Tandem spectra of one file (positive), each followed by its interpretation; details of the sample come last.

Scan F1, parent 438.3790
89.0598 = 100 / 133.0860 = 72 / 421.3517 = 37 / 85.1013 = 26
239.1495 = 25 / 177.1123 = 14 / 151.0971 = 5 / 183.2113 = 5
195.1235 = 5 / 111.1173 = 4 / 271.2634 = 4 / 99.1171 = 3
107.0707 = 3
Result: C23H52NO6+; most likely C23H48O6 as [M+NH4]+. No structure assigned. Class: Organooxygen compounds. (p = 0.99). RT 363 s.
Peak assignments: 85.1013: C6H13+; 111.1173: C8H15+; 151.0971: C6H15O4+; 183.2113: C13H27+; 195.1235: C8H19O5+; 239.1495: C10H23O6+; 421.3517: C23H49O6+ loss of NH3
Candidates for C23H48O6 [M+NH4]+, with the chance of each: 2-[2-[2-[2-(2-tridecoxyethoxy)ethoxy]ethoxy]ethoxy]ethanol, CCCCCCCCCCCCCOCCOCCOCCOCCOCCO (30%); other (70%)

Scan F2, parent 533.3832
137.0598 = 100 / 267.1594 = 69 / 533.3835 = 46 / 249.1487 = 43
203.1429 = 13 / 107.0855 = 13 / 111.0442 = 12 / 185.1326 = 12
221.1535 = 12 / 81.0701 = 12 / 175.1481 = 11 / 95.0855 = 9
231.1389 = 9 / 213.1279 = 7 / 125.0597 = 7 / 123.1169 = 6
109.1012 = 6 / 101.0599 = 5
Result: Composition C32H53O6+; not identified further. (p = 0.97). RT 410 s.
Peak assignments: 81.0701: C6H9+; 95.0855: C7H11+; 101.0599: C5H9O2+; 107.0855: C8H11+; 109.1012: C8H13+; 111.0442: C6H7O2+; 123.1169: C9H15+; 125.0597: C7H9O2+; 137.0598: C8H9O2+; 175.1481: C13H19+; 185.1326: C14H17+; 203.1429: C14H19O+; 213.1279: C15H17O+; 221.1535: C14H21O2+; 231.1389: C15H19O2+; 249.1487: C15H21O3+; 267.1594: C15H23O4+; 533.3835: precursor

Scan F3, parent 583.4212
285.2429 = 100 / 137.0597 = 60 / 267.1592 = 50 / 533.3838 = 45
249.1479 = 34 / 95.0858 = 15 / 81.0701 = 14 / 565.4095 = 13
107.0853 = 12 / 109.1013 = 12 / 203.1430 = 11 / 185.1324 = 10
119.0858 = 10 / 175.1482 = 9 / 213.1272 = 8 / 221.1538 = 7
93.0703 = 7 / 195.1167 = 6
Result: Ion formula probably C33H59O8+. (p = 0.90). RT 411 s.
Peak assignments: 81.0701: C6H9+; 93.0703: C7H9+; 95.0858: C7H11+; 107.0853: C8H11+; 109.1013: C8H13+; 119.0858: C9H11+; 137.0597: C8H9O2+; 175.1482: C13H19+; 185.1324: C14H17+; 195.1167: C15H15+; 203.1430: C14H19O+; 213.1272: C15H17O+; 221.1538: C14H21O2+; 249.1479: C15H21O3+; 267.1592: C15H23O4+; 285.2429: C17H33O3+; 533.3838: C32H53O6+ loss of CH6O2; 565.4095: C33H57O7+ loss of H2O

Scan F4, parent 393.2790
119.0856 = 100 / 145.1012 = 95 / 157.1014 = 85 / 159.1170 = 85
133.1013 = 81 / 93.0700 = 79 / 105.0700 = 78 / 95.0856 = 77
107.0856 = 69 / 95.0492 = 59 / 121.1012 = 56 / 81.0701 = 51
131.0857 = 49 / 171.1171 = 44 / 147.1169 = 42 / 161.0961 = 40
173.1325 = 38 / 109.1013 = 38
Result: C27H37O2+; most likely C27H36O2 as [M+H]+. No structure assigned. Class: Prenol lipids. (p = 0.75). RT 376 s.
Peak assignments: 81.0701: C6H9+; 93.0700: C7H9+; 95.0492: C6H7O+; 95.0856: C7H11+; 105.0700: C8H9+; 107.0856: C8H11+; 109.1013: C8H13+; 119.0856: C9H11+; 121.1012: C9H13+; 131.0857: C10H11+; 133.1013: C10H13+; 145.1012: C11H13+; 147.1169: C11H15+; 157.1014: C12H13+; 159.1170: C12H15+; 161.0961: C11H13O+; 171.1171: C13H15+; 173.1325: C13H17+
Candidates for C27H36O2 [M+H]+, with the chance of each: 3-hydroxy-10'-apo-alpha-carotenal, CC(C=CC=O)=CC=CC=C(C)C=CC=C(C)C=CC1C(C)=CC(O)CC1(C)C (34%); other (66%)

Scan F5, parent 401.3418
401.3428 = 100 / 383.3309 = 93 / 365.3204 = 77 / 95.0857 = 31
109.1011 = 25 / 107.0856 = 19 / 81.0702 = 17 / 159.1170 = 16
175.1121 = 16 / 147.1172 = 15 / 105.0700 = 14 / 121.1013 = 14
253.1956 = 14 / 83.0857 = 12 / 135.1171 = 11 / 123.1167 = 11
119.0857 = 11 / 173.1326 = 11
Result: Composition C27H45O2+; not identified further. Class: Steroids and steroid derivatives. (p = 1.00). RT 390 s.
Peak assignments: 81.0702: C6H9+; 83.0857: C6H11+; 95.0857: C7H11+; 105.0700: C8H9+; 107.0856: C8H11+; 109.1011: C8H13+; 119.0857: C9H11+; 121.1013: C9H13+; 123.1167: C9H15+; 135.1171: C10H15+; 147.1172: C11H15+; 159.1170: C12H15+; 173.1326: C13H17+; 175.1121: C12H15O+; 365.3204: C27H41+ loss of 2 H2O; 383.3309: C27H43O+ loss of H2O; 401.3428: precursor

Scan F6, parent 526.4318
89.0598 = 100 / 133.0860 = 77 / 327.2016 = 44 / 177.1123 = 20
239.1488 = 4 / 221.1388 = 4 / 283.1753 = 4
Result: C27H60NO8+; most likely C27H56O8 as [M+NH4]+. No structure assigned. Class: Organooxygen compounds. (p = 0.99). RT 365 s.
Peak assignments: 239.1488: C10H23O6+; 327.2016: C14H31O8+
Candidates for C27H56O8 [M+NH4]+, with the chance of each: CCCCCCCCCCCCCOCCOCCOCCOCCOCCOCCOCCO (19%); CCCCCCCCCCCC(C)OCCOCCOCCOCCOCCOCCOCCO (in silico) (10%); other (71%)

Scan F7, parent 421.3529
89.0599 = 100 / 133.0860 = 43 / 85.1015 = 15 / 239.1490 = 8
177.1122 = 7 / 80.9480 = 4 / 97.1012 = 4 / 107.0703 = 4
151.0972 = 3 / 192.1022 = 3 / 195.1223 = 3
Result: C23H49O6+; most likely C23H48O6 as [M+H]+. No structure assigned. Class: Organooxygen compounds. (p = 0.95). RT 381 s.
Peak assignments: 85.1015: C6H13+; 239.1490: C10H23O6+
Candidates for C23H48O6 [M+H]+, with the chance of each: 2-[2-[2-[2-(2-tridecoxyethoxy)ethoxy]ethoxy]ethoxy]ethanol, CCCCCCCCCCCCCOCCOCCOCCOCCOCCO (48%); other (52%)

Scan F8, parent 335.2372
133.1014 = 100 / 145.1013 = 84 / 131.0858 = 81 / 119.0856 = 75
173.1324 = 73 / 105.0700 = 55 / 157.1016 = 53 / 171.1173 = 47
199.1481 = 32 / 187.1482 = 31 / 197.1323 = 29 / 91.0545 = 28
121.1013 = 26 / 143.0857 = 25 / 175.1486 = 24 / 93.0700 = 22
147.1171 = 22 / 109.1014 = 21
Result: Ion formula probably C24H31O+. (p = 0.59). RT 407 s.
Peak assignments: 91.0545: C7H7+; 93.0700: C7H9+; 105.0700: C8H9+; 109.1014: C8H13+; 119.0856: C9H11+; 121.1013: C9H13+; 131.0858: C10H11+; 133.1014: C10H13+; 143.0857: C11H11+; 145.1013: C11H13+; 147.1171: C11H15+; 157.1016: C12H13+; 171.1173: C13H15+; 173.1324: C13H17+; 175.1486: C13H19+; 187.1482: C14H19+; 197.1323: C15H17+; 199.1481: C15H19+

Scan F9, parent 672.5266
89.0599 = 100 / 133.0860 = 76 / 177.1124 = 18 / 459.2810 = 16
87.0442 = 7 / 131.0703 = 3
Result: C34H74NO11+; most likely C34H70O11 as [M+NH4]+. No structure assigned. Class: Organooxygen compounds. (p = 0.92). RT 388 s.
Peak assignments: 87.0442: C4H7O2+; 89.0599: C4H9O2+; 133.0860: C6H13O3+; 177.1124: C8H17O4+; 459.2810: C20H43O11+
Candidates for C34H70O11 [M+NH4]+, with the chance of each: CCCCCCCCCCCCCCOCCOCCOCCOCCOCCOCCOCCOCCOCCOCCO (28%); CCCCCCCCCCCCC(C)OCCOCCOCCOCCOCCOCCOCCOCCOCCOCCO (in silico) (5%); other (67%)

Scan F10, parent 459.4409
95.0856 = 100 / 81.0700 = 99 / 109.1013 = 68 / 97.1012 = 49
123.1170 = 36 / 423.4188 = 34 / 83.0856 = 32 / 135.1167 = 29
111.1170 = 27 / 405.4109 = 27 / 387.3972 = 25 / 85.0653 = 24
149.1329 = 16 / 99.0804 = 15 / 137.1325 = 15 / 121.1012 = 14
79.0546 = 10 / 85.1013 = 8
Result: C28H59O4+; most likely C28H58O4 as [M+H]+. No structure assigned. Class: Fatty Acyls. (p = 0.98). RT 362 s.
Peak assignments: 79.0546: C6H7+; 81.0700: C6H9+; 83.0856: C6H11+; 85.0653: C5H9O+; 85.1013: C6H13+; 95.0856: C7H11+; 97.1012: C7H13+; 99.0804: C6H11O+; 109.1013: C8H13+; 111.1170: C8H15+; 121.1012: C9H13+; 123.1170: C9H15+; 135.1167: C10H15+; 137.1325: C10H17+; 149.1329: C11H17+; 405.4109: C28H53O+ loss of 3 H2O; 423.4188: C28H55O2+ loss of 2 H2O
Candidates for C28H58O4 [M+H]+, with the chance of each: octacosane-1,3,25,27-tetrol, CC(O)CC(O)CCCCCCCCCCCCCCCCCCCCCC(O)CCO (44%); OCCCC(O)CCCCCCCCCCCCCCCCCCCCCC(O)CCO (in silico) (3%); other (53%)

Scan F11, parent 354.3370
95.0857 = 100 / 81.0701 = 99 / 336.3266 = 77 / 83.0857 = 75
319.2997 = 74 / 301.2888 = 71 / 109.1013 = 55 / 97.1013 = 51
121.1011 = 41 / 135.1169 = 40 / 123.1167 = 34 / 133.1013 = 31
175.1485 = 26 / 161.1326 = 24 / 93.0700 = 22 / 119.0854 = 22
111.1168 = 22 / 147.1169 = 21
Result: Composition C22H44NO2+; not identified further. (p = 0.96). RT 392 s.
Peak assignments: 81.0701: C6H9+; 83.0857: C6H11+; 93.0700: C7H9+; 95.0857: C7H11+; 97.1013: C7H13+; 109.1013: C8H13+; 111.1168: C8H15+; 119.0854: C9H11+; 121.1011: C9H13+; 123.1167: C9H15+; 133.1013: C10H13+; 135.1169: C10H15+; 147.1169: C11H15+; 161.1326: C12H17+; 175.1485: C13H19+; 301.2888: C22H37+ loss of 2 H2O + NH3; 319.2997: C22H39O+ loss of H2O + NH3; 336.3266: C22H42NO+ loss of H2O

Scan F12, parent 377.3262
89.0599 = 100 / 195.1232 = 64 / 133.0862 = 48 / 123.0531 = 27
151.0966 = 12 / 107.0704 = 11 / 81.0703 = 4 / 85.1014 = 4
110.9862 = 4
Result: C21H45O5+; most likely C21H44O5 as [M+H]+. No structure assigned. Class: Organooxygen compounds. (p = 0.96). RT 372 s.
Peak assignments: 81.0703: C6H9+; 107.0704: C4H11O3+; 151.0966: C6H15O4+; 195.1232: C8H19O5+
Candidates for C21H44O5 [M+H]+, with the chance of each: 2-[2-[2-(2-tridecoxyethoxy)ethoxy]ethoxy]ethanol, CCCCCCCCCCCCCOCCOCCOCCOCCO (46%); 2-[2-[2-[2-(11-methyldodecoxy)ethoxy]ethoxy]ethoxy]ethanol, CC(C)CCCCCCCCCCOCCOCCOCCOCCO (3%); other (51%)

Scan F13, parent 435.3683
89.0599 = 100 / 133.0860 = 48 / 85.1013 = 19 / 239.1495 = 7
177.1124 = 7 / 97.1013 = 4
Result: Composition C24H51O6+; not identified further. Class: Organooxygen compounds. (p = 1.00). RT 416 s.
Peak assignments: 85.1013: C6H13+; 97.1013: C7H13+; 239.1495: C10H23O6+

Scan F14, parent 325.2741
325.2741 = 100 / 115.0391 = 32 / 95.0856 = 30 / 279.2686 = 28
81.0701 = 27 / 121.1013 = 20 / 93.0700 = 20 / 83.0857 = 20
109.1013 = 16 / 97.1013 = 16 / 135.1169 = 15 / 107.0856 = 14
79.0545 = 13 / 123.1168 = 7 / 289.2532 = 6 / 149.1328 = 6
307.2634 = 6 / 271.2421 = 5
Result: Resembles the [M+H]+ spectrum of FA 20:2 (m/z 309.2788); the precursor differs by +O. 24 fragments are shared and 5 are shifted. So [M+H]+ of C20H36O3. Treat the relationship as a lead only. RT 396 s.
Peak assignments: 79.0545: C6H7+; 81.0701: C6H9+; 83.0857: C6H11+; 93.0700: C7H9+; 95.0856: C7H11+; 97.1013: C7H13+; 107.0856: C8H11+; 109.1013: C8H13+; 121.1013: C9H13+; 123.1168: C9H15+; 135.1169: C10H15+; 149.1328: C11H17+; 289.2532: C20H33O+ loss of 2 H2O; 307.2634: C20H35O2+ loss of H2O; 325.2741: precursor

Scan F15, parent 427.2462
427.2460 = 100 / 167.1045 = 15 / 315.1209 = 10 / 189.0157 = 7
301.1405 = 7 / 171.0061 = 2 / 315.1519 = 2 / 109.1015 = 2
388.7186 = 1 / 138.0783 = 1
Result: C24H36NaO5+; most likely C24H36O5 as [M+Na]+. No structure assigned. Class: Benzene and substituted derivatives. (p = 0.98). RT 402 s.
Peak assignments: 109.1015: C8H13+; 167.1045: C8H16NaO2+; 189.0157: C8H6NaO4+; 301.1405: C16H22NaO4+; 315.1209: C16H20NaO5+; 427.2460: precursor
Candidates for C24H36O5 [M+Na]+, with the chance of each: CCCCC(CC)COC(=O)c1ccccc1C(=O)OCC(CC)CCC(C)=O (in silico) (8%); 2-O-octanoyl 1-O-octyl benzene-1,2-dicarboxylate, CCCCCCCCOC(=O)c1ccccc1C(=O)OC(=O)CCCCCCC (5%); other (87%)

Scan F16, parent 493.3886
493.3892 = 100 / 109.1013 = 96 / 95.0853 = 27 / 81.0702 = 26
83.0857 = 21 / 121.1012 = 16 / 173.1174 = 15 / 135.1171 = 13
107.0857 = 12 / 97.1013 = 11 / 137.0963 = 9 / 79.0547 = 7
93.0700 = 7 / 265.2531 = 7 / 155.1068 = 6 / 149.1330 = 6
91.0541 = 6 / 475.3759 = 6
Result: Composition C30H53O5+; not identified further. (p = 0.97). RT 423 s.
Peak assignments: 79.0547: C6H7+; 81.0702: C6H9+; 83.0857: C6H11+; 91.0541: C7H7+; 93.0700: C7H9+; 95.0853: C7H11+; 97.1013: C7H13+; 107.0857: C8H11+; 109.1013: C8H13+; 121.1012: C9H13+; 135.1171: C10H15+; 137.0963: C9H13O+; 149.1330: C11H17+; 155.1068: C9H15O2+; 173.1174: C9H17O3+; 265.2531: C18H33O+; 493.3892: precursor

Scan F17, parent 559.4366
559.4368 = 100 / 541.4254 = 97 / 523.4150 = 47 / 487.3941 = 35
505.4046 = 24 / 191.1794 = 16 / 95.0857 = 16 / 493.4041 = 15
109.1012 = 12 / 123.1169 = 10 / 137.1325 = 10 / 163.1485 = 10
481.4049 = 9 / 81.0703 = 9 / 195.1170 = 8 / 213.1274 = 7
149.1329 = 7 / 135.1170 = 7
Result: Composition C35H59O5+; not identified further. (p = 1.00). RT 407 s.
Peak assignments: 81.0703: C6H9+; 95.0857: C7H11+; 109.1012: C8H13+; 123.1169: C9H15+; 135.1170: C10H15+; 137.1325: C10H17+; 149.1329: C11H17+; 163.1485: C12H19+; 191.1794: C14H23+; 195.1170: C15H15+; 213.1274: C15H17O+; 481.4049: C33H53O2+ loss of C2H6O3; 487.3941: C35H51O+ loss of H8O4; 493.4041: C34H53O2+ loss of CH6O3; 505.4046: C35H53O2+ loss of 3 H2O; 523.4150: C35H55O3+ loss of 2 H2O; 541.4254: C35H57O4+ loss of H2O; 559.4368: precursor

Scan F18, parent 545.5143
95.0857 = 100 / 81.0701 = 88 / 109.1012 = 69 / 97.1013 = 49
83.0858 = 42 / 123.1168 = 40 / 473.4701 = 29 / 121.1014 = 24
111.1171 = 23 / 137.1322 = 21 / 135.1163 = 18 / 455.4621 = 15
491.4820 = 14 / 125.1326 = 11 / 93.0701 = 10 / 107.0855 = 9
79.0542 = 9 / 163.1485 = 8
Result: C33H69O5+; most likely C33H68O5 as [M+H]+. No structure assigned. (p = 0.98). RT 406 s.
Peak assignments: 79.0542: C6H7+; 81.0701: C6H9+; 83.0858: C6H11+; 93.0701: C7H9+; 95.0857: C7H11+; 97.1013: C7H13+; 107.0855: C8H11+; 109.1012: C8H13+; 111.1171: C8H15+; 121.1014: C9H13+; 123.1168: C9H15+; 125.1326: C9H17+; 135.1163: C10H15+; 137.1322: C10H17+; 163.1485: C12H19+; 455.4621: C33H59+ loss of H10O5; 491.4820: C33H63O2+ loss of 3 H2O

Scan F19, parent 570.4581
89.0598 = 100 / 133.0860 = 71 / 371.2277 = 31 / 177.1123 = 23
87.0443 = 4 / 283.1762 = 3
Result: C29H64NO9+; most likely C29H60O9 as [M+NH4]+. No structure assigned. Class: Organooxygen compounds. (p = 0.96). RT 362 s.
Peak assignments: 89.0598: C4H9O2+; 133.0860: C6H13O3+; 177.1123: C8H17O4+; 371.2277: C16H35O9+
Candidates for C29H60O9 [M+NH4]+, with the chance of each: CCCCCCCCCCCC(C)OCCOCCOCCOCCOCCOCCOCCOCCO (26%); CCCCCCCCCCCCCOCCOCCOCCOCCOCCOCCOCCOCCO (14%); CCCCCCCCCCC(CC)OCCOCCOCCOCCOCCOCCOCCOCCO (in silico) (4%); CCCCCCC(CCCCCC)OCCOCCOCCOCCOCCOCCOCCOCCO (in silico) (3%); other (53%)

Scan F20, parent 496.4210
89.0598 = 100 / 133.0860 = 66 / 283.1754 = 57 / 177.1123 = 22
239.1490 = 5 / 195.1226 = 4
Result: C26H58NO7+; most likely C26H54O7 as [M+NH4]+. No structure assigned. Class: Organooxygen compounds. (p = 0.92). RT 400 s.
Peak assignments: 195.1226: C8H19O5+; 239.1490: C10H23O6+; 283.1754: C12H27O7+
Candidates for C26H54O7 [M+NH4]+, with the chance of each: 3,6,9,12,15,18-Hexaoxadotriacontan-1-ol, CCCCCCCCCCCCCCOCCOCCOCCOCCOCCOCCO (30%); CCCCCCCCCCCCC(C)OCCOCCOCCOCCOCCOCCO (in silico) (7%); other (63%)

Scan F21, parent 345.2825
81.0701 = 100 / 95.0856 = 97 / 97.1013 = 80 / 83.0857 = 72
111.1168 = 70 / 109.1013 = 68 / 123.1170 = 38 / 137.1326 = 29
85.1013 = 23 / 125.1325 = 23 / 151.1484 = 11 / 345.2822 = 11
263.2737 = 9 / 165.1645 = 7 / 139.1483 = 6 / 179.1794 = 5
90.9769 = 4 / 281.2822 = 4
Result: C20H41O2S+ fits the precursor and fragments; [M+H]+ of C20H40O2S. Structure not assigned. RT 419 s.
Peak assignments: 81.0701: C6H9+; 83.0857: C6H11+; 85.1013: C6H13+; 95.0856: C7H11+; 97.1013: C7H13+; 109.1013: C8H13+; 111.1168: C8H15+; 123.1170: C9H15+; 125.1325: C9H17+; 137.1326: C10H17+; 139.1483: C10H19+; 151.1484: C11H19+; 165.1645: C12H21+; 179.1794: C13H23+; 263.2737: C19H35+ loss of CH6O2S; 345.2822: precursor

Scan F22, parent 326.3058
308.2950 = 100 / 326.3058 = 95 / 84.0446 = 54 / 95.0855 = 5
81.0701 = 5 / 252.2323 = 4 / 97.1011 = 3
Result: C20H40NO2+; most likely C20H39NO2 as [M+H]+. No structure assigned. (p = 0.92). RT 403 s.
Peak assignments: 81.0701: C6H9+; 84.0446: C4H6NO+; 95.0855: C7H11+; 308.2950: C20H38NO+ loss of H2O; 326.3058: precursor
Candidates for C20H39NO2 [M+H]+, with the chance of each: 17-(4,5-dihydro-1,3-oxazol-2-yl)heptadecan-7-ol, CCCCCCC(O)CCCCCCCCCCC1=NCCO1 (9%); CCCCCCCCCCCCCCCC(O)C1CCC(=O)N1 (in silico) (8%); other (83%)

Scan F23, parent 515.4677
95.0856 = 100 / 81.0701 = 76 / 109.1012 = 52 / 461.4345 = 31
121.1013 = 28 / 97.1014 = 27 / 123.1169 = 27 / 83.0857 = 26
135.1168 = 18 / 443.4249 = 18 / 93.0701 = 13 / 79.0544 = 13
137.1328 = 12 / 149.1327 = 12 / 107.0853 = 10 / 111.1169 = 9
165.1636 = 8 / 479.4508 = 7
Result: C31H63O5+; most likely C31H62O5 as [M+H]+. No structure assigned. (p = 0.97). RT 380 s.
Peak assignments: 79.0544: C6H7+; 81.0701: C6H9+; 83.0857: C6H11+; 93.0701: C7H9+; 95.0856: C7H11+; 97.1014: C7H13+; 107.0853: C8H11+; 109.1012: C8H13+; 111.1169: C8H15+; 121.1013: C9H13+; 123.1169: C9H15+; 135.1168: C10H15+; 137.1328: C10H17+; 149.1327: C11H17+; 165.1636: C12H21+; 443.4249: C31H55O+ loss of H8O4; 461.4345: C31H57O2+ loss of 3 H2O
Candidates for C31H62O5 [M+H]+, with the chance of each: 2-[2,2,3,3-tetrakis(2-hydroxyethyl)cyclohenicosyl]ethanol, OCCC1CCCCCCCCCCCCCCCCCCC(CCO)(CCO)C1(CCO)CCO (12%); [2,2,3,3-tetrakis(hydroxymethyl)cyclohexacosyl]methanol, OCC1CCCCCCCCCCCCCCCCCCCCCCCC(CO)(CO)C1(CO)CO (6%); other (82%)

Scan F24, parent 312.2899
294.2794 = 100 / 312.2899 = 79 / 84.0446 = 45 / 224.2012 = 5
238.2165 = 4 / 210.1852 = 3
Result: C19H38NO2+; most likely C19H37NO2 as [M+H]+. No structure assigned. (p = 0.81). RT 362 s.
Peak assignments: 84.0446: C4H6NO+; 224.2012: C14H26NO+ loss of C5H12O; 238.2165: C15H28NO+ loss of C4H10O; 294.2794: C19H36NO+ loss of H2O; 312.2899: precursor

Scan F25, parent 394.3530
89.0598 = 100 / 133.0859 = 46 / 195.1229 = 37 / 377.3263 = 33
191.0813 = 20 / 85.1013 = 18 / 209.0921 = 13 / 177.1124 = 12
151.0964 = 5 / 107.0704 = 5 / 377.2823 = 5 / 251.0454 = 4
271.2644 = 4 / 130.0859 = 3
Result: C21H48NO5+; most likely C21H44O5 as [M+NH4]+. No structure assigned. Class: Organooxygen compounds. (p = 0.93). RT 382 s.
Peak assignments: 85.1013: C6H13+; 107.0704: C4H11O3+; 151.0964: C6H15O4+; 195.1229: C8H19O5+; 377.3263: C21H45O5+ loss of NH3
Candidates for C21H44O5 [M+NH4]+, with the chance of each: 2-[2-[2-(2-tridecoxyethoxy)ethoxy]ethoxy]ethanol, CCCCCCCCCCCCCOCCOCCOCCOCCO (13%); 2-[2-[2-(2-tridecan-7-yloxyethoxy)ethoxy]ethoxy]ethanol, CCCCCCC(CCCCCC)OCCOCCOCCOCCO (6%); CCCCCCCCCCCC(C)OCCOCCOCCOCCO (in silico) (4%); other (77%)

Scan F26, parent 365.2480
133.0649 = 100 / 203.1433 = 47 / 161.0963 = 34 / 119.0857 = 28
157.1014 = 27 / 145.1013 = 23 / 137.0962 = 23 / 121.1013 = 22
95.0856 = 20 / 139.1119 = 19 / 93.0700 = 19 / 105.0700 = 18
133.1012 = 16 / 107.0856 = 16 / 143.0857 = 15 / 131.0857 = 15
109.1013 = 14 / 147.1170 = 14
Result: C25H33O2+; most likely C25H32O2 as [M+H]+. No structure assigned. Class: Prenol lipids. (p = 0.99). RT 388 s.
Peak assignments: 93.0700: C7H9+; 95.0856: C7H11+; 105.0700: C8H9+; 107.0856: C8H11+; 109.1013: C8H13+; 119.0857: C9H11+; 121.1013: C9H13+; 131.0857: C10H11+; 133.0649: C9H9O+; 133.1012: C10H13+; 137.0962: C9H13O+; 139.1119: C9H15O+; 143.0857: C11H11+; 145.1013: C11H13+; 147.1170: C11H15+; 157.1014: C12H13+; 161.0963: C11H13O+; 203.1433: C14H19O+
Candidates for C25H32O2 [M+H]+, with the chance of each: CC(C=O)=CC=CC=C(C)C=CC=C(C)C=CC1=C(C)C(=O)CCC1(C)C (in silico) (9%); CC(C=CC1=C(O)CCCC1(C)C)=CC=CC(C)=Cc1ccc(O)c(C)c1 (4%); other (87%)

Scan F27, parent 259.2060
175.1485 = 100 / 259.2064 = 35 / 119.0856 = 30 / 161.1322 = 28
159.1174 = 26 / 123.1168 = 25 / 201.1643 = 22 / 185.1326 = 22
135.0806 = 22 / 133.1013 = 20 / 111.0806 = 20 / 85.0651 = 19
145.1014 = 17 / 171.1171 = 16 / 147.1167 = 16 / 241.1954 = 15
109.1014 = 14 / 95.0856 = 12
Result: Composition C18H27O+; not identified further. Class: Prenol lipids. (p = 1.00). RT 390 s.
Peak assignments: 85.0651: C5H9O+; 95.0856: C7H11+; 109.1014: C8H13+; 111.0806: C7H11O+; 119.0856: C9H11+; 123.1168: C9H15+; 133.1013: C10H13+; 135.0806: C9H11O+; 145.1014: C11H13+; 147.1167: C11H15+; 159.1174: C12H15+; 161.1322: C12H17+ loss of C6H10O; 171.1171: C13H15+ loss of C5H12O; 175.1485: C13H19+ loss of C5H8O; 185.1326: C14H17+ loss of C4H10O; 201.1643: C15H21+ loss of C3H6O; 241.1954: C18H25+ loss of H2O; 259.2064: precursor

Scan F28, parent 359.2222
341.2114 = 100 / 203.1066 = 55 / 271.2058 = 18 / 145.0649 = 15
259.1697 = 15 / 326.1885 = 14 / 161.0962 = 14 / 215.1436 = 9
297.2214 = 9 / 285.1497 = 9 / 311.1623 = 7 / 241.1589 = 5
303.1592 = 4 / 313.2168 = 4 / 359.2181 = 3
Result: Composition C22H31O4+; not identified further. (p = 1.00). RT 364 s.
Peak assignments: 145.0649: C10H9O+; 161.0962: C11H13O+; 203.1066: C13H15O2+; 215.1436: C15H19O+; 241.1589: C17H21O+; 259.1697: C17H23O2+; 271.2058: C19H27O+ loss of C3H4O3; 285.1497: C18H21O3+ loss of C4H10O; 297.2214: C21H29O+ loss of CH2O3; 326.1885: C21H26O3+•; 341.2114: C22H29O3+ loss of H2O; 359.2181: precursor

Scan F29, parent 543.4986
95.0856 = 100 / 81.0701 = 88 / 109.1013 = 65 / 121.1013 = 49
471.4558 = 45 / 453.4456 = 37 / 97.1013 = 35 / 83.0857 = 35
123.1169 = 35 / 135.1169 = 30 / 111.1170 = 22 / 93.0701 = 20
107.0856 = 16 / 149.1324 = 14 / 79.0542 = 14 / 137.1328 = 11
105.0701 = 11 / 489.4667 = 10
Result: C33H67O5+; most likely C33H66O5 as [M+H]+. No structure assigned. (p = 0.99). RT 394 s.
Peak assignments: 79.0542: C6H7+; 81.0701: C6H9+; 83.0857: C6H11+; 93.0701: C7H9+; 95.0856: C7H11+; 97.1013: C7H13+; 105.0701: C8H9+; 107.0856: C8H11+; 109.1013: C8H13+; 111.1170: C8H15+; 121.1013: C9H13+; 123.1169: C9H15+; 135.1169: C10H15+; 137.1328: C10H17+; 149.1324: C11H17+; 453.4456: C33H57+ loss of H10O5; 471.4558: C33H59O+ loss of H8O4; 489.4667: C33H61O2+ loss of 3 H2O
Candidates for C33H66O5 [M+H]+, with the chance of each: 2-[2,2,3,3-tetrakis(2-hydroxyethyl)cyclotricosyl]ethanol, OCCC1CCCCCCCCCCCCCCCCCCCCC(CCO)(CCO)C1(CCO)CCO (13%); cyclotritriacontane-1,1,2,2,3-pentol, OC1CCCCCCCCCCCCCCCCCCCCCCCCCCCCCCC(O)(O)C1(O)O (10%); [2,2,3,3-tetrakis(hydroxymethyl)cyclooctacosyl]methanol, OCC1CCCCCCCCCCCCCCCCCCCCCCCCCC(CO)(CO)C1(CO)CO (7%); other (70%)

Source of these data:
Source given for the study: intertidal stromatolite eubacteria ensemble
Mass spectrometer: Q Exactive
Preparation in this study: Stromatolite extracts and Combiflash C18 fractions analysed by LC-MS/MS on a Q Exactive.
Sample: setting: intertidal pool
Data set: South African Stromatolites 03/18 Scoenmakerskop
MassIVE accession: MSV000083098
